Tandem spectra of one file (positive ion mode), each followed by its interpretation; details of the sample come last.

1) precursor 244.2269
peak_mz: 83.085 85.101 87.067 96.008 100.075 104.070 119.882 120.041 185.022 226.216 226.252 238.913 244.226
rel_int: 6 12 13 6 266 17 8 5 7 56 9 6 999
ion: - [C6H13+] - - [C5H10NO+] [C4H10NO2+] - - - [C14H28NO+ loss of H2O] - - [C14H30NO2+ (precursor)]
Assignment: Likely formula C14H29NO2 ([M+H]+, ion C14H30NO2+). Confidence 0.93. Elutes at 10.0 min.

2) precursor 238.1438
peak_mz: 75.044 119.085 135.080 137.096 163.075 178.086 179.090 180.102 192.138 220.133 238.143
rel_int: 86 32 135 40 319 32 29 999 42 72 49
ion: [C3H7O2+] - [C9H11O+] [C9H13O+] [C10H11O2+ loss of C3H9NO] - - [C10H14NO2+ loss of C3H6O] [C12H18NO+ loss of CH2O2] [C13H18NO2+ loss of H2O] [C13H20NO3+ (precursor)]
Assignment: Ion formula C13H20NO3+; adduct and structure open. Confidence 0.99. Elutes at 9.4 min.

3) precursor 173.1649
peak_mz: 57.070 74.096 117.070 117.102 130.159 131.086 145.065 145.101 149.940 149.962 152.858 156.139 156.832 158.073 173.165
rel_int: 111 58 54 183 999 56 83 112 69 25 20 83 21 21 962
ion: [C4H9+] [C4H12N+ loss of C5H9NO] - [C5H13N2O+ loss of C4H8] [C8H20N+ loss of HNCO] - - - - - - [C9H18NO+ loss of NH3] - - [C9H21N2O+ (precursor)]
Assignment: Likely formula C9H20N2O ([M+H]+, ion C9H21N2O+). Confidence 0.95. Elutes at 11.1 min.
Chance of each structure for C9H20N2O [M+H]+: 1,1-dibutylurea, CCCCN(CCCC)C(N)=O 0.46; none of these 0.54

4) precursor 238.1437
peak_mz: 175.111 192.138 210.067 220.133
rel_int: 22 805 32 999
ion: - [C12H18NO+ loss of CH2O2] - [C13H18NO2+ loss of H2O]
Assignment: Likely formula C13H19NO3 ([M+H]+, ion C13H20NO3+). Confidence 0.93. Elutes at 10.5 min.

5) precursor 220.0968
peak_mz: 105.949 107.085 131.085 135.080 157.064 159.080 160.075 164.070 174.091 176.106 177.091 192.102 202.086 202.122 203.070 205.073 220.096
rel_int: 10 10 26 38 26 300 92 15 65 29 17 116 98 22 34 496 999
ion: - - [C10H11+ loss of C2H3NO3] [C9H11O+ loss of C3H3NO2] [C11H9O+ loss of CH5NO2] [C11H11O+ loss of CH3NO2] [C10H10NO+ loss of C2H4O2] - [C11H12NO+ loss of CH2O2] [C11H14NO+ loss of CO2] - [C11H14NO2+ loss of CO] [C12H12NO2+ loss of H2O] - [C12H11O3+ loss of NH3] [C11H11NO3+•] [C12H14NO3+ (precursor)]
Assignment: Ion formula C12H14NO3+; adduct and structure open. Confidence 0.99. Elutes at 9.6 min.

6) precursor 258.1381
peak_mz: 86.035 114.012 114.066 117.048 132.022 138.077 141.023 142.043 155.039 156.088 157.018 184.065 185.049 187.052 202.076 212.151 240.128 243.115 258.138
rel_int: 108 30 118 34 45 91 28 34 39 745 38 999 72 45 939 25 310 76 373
ion: - - [C4H8N3O+] - [C3H6N3OS+] [C5H8N5+] [C4H5N4S+] [C5H8N3S+] [C5H7N4S+] [C5H10N5O+] [C4H5N4OS+] [C6H10N5S+ loss of C4H10O] [C6H9N4OS+ (piece *c1nc(NCC)nc(S(C)=O)n1)] - [C6H12N5OS+ (piece *Nc1nc(NCC)nc(S(C)=O)n1)] [C9H18N5O+ loss of CH2S] [C10H18N5S+ loss of H2O] - [C10H20N5OS+ (precursor)]
Assignment: [M+H]+ of Terbutrynesulfoxide (C10H19N5OS); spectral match. CCNc1nc(NC(C)(C)C)nc(S(C)=O)n1 Stereochemistry is not determined. Elutes at 10.7 min.

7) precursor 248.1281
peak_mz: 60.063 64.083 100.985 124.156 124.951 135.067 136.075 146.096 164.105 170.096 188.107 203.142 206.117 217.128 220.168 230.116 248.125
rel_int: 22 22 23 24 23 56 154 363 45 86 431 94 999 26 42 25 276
ion: - - - - - - [C8H10NO+] [C10H12N+] - [C12H12N+ loss of C2H6O3] [C12H14NO+ loss of C2H4O2] - [C12H16NO2+ loss of C2H2O] - - - [C14H18NO3+ (precursor)]
Assignment: Likely formula C14H17NO3 ([M+H]+, ion C14H18NO3+). Confidence 0.90. Elutes at 9.3 min.

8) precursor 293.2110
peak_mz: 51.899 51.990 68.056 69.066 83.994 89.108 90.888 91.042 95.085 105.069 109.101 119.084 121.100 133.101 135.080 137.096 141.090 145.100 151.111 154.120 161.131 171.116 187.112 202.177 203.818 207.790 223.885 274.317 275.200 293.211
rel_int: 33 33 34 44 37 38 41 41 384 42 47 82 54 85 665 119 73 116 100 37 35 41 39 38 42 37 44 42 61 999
ion: - - - - - - - - [C7H11+] [C8H9+] [C8H13+] - [C9H13+] [C10H13+] [C9H11O+] [C9H13O+] - [C11H13+] [C10H15O+] - [C12H17+] - - - - - - - [C18H27O2+ loss of H2O] [C18H29O3+ (precursor)]
Assignment: Ion formula C18H29O3+; adduct and structure open. Confidence 1.00. Elutes at 11.0 min.

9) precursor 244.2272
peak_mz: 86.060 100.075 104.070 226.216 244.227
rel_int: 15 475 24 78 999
ion: - [C5H10NO+] [C4H10NO2+] [C14H28NO+ loss of H2O] [C14H30NO2+ (precursor)]
Assignment: Likely formula C14H29NO2 ([M+H]+, ion C14H30NO2+). Confidence 0.95. Elutes at 10.7 min.

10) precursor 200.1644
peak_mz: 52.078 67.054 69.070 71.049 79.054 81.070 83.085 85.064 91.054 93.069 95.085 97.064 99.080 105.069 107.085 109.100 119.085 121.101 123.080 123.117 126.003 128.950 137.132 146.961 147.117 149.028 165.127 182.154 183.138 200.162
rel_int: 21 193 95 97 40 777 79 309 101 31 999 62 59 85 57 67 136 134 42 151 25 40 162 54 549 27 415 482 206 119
ion: - [C5H7+] [C5H9+] [C4H7O+] [C6H7+] [C6H9+] [C6H11+] [C5H9O+] [C7H7+] - [C7H11+] [C6H9O+] [C6H11O+] [C8H9+ loss of C3H13NO2] [C8H11+ loss of C3H11NO2] [C8H13+ loss of C3H9NO2] [C9H11+ loss of C2H11NO2] [C9H13+ loss of C2H9NO2] [C8H11O+ loss of C3H11NO] [C9H15+ loss of C2H7NO2] - - [C10H17+ loss of CH5NO2] - [C11H15+ loss of 2 H2O + NH3] - [C11H17O+ loss of H2O + NH3] [C11H20NO+ loss of H2O] [C11H19O2+ loss of NH3] [C11H22NO2+ (precursor)]
Assignment: Ion formula C11H22NO2+; adduct and structure open. Confidence 0.96. Elutes at 12.2 min.

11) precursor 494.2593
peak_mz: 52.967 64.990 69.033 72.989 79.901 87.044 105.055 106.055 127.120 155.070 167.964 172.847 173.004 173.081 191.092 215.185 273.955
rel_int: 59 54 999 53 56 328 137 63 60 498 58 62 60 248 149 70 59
ion: - - [C4H5O+] - - [C4H7O2+] [C4H9O3+] - - [C8H11O3+] - - - [C8H13O4+] [C8H15O5+] - -
Assignment: Likely formula C22H36O11 ([M+NH4]+, ion C22H40NO11+). Likely class: Carboxylic acids and derivatives. Confidence 0.96. Elutes at 11.6 min.
Chance of each structure for C22H36O11 [M+NH4]+: CCOC(=O)CC(C)OC(=O)CC(C)OC(=O)CC(C)OC(=O)CC(C)OC(=O)CC(C)O (in silico) 0.19; none of these 0.81

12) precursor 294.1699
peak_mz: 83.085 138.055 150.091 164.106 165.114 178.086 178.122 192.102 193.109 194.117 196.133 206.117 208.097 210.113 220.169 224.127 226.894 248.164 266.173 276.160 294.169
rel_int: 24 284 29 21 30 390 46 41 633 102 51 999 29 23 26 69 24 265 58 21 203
ion: - [C7H8NO2+] - - - [C10H12NO2+] [C11H16NO+] [C11H14NO2+] [C11H15NO2+•] [C11H16NO2+] [C11H18NO2+ loss of C5H6O2] [C12H16NO2+ loss of C4H8O2] - - - [C12H18NO3+ loss of C4H6O] - [C15H22NO2+ loss of CH2O2] - - [C16H24NO4+ (precursor)]
Assignment: Ion formula C16H24NO4+; adduct and structure open. Confidence 1.00. Elutes at 11.3 min.

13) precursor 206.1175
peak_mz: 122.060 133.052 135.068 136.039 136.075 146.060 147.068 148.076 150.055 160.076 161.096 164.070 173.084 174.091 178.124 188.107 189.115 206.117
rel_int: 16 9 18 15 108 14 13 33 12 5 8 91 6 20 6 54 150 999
ion: [C7H8NO+ loss of C5H8O] - [C8H9NO+•] [C7H6NO2+ loss of C5H10] [C8H10NO+ loss of C4H6O] [C9H8NO+ loss of C3H8O] - [C9H10NO+ loss of C3H6O] [C8H8NO2+ loss of C4H8] - [C11H13O+ loss of CH3NO] [C9H10NO2+ loss of C3H6] - [C11H12NO+ loss of CH4O] - [C12H14NO+ loss of H2O] [C12H15NO+•] [C12H16NO2+ (precursor)]
Assignment: Ion formula C12H16NO2+; adduct and structure open. Confidence 0.99. Elutes at 9.6 min.

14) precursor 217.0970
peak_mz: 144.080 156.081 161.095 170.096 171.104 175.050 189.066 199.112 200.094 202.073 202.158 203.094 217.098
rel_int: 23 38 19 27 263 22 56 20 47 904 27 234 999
ion: - [C11H10N+ loss of CH3NO2] - - - - [C10H9N2O2+ loss of C2H4] - - [C11H10N2O2+•] - - [C12H13N2O2+ (precursor)]
Assignment: Likely formula C12H12N2O2 ([M+H]+, ion C12H13N2O2+). Confidence 0.91. Elutes at 11.0 min.

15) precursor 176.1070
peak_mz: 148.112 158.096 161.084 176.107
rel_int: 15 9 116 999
ion: [C10H14N+ loss of CO] [C11H12N+ loss of H2O] [C10H11NO+•] [C11H14NO+ (precursor)]
Assignment: Likely formula C11H13NO ([M+H]+, ion C11H14NO+). Confidence 0.96. Elutes at 9.7 min.
Chance of each structure: P-Dimethylaminocinnamaldehyde, CN(C)c1ccc(C=CC=O)cc1 as [M+H]+ 0.05; Methedrone, CNC(C)C(=O)c1ccc(OC)cc1 as [M+H-H2O]+ 0.05; none of these 0.90

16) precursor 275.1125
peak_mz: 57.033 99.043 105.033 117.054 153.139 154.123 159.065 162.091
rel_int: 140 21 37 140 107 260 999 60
ion: [C3H5O+] - - [C5H9O3+] - - [C7H11O4+] -
Assignment: Ion formula C12H19O7+; adduct and structure open. May be an in-source fragment. Confidence 0.96. Elutes at 9.8 min.

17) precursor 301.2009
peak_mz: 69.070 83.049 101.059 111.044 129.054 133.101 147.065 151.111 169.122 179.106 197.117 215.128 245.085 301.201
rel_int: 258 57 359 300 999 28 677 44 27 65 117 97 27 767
ion: [C5H9+] [C5H7O+] [C5H9O2+] [C6H7O2+] [C6H9O3+] - [C6H11O4+] [C10H15O+] - - [C11H17O3+] [C11H19O4+ loss of C5H10O] - [C16H29O5+ (precursor)]
Assignment: Ion formula C16H29O5+; adduct and structure open. Confidence 0.98. Elutes at 11.9 min.

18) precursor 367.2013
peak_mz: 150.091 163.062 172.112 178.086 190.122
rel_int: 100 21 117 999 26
ion: [C9H12NO+] - [C12H14N+] [C10H12NO2+] -
Assignment: Likely formula C22H26N2O3 ([M+H]+, ion C22H27N2O3+). Confidence 0.70. Elutes at 12.1 min.

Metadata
Source given for the study: environmental samples
Acquired on: Q Exactive
Preparation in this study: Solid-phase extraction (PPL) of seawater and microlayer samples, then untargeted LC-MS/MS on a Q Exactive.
Setting: seaspray mesocosm
Material: filter
Extract: solid-phase extraction (PPL)
Project: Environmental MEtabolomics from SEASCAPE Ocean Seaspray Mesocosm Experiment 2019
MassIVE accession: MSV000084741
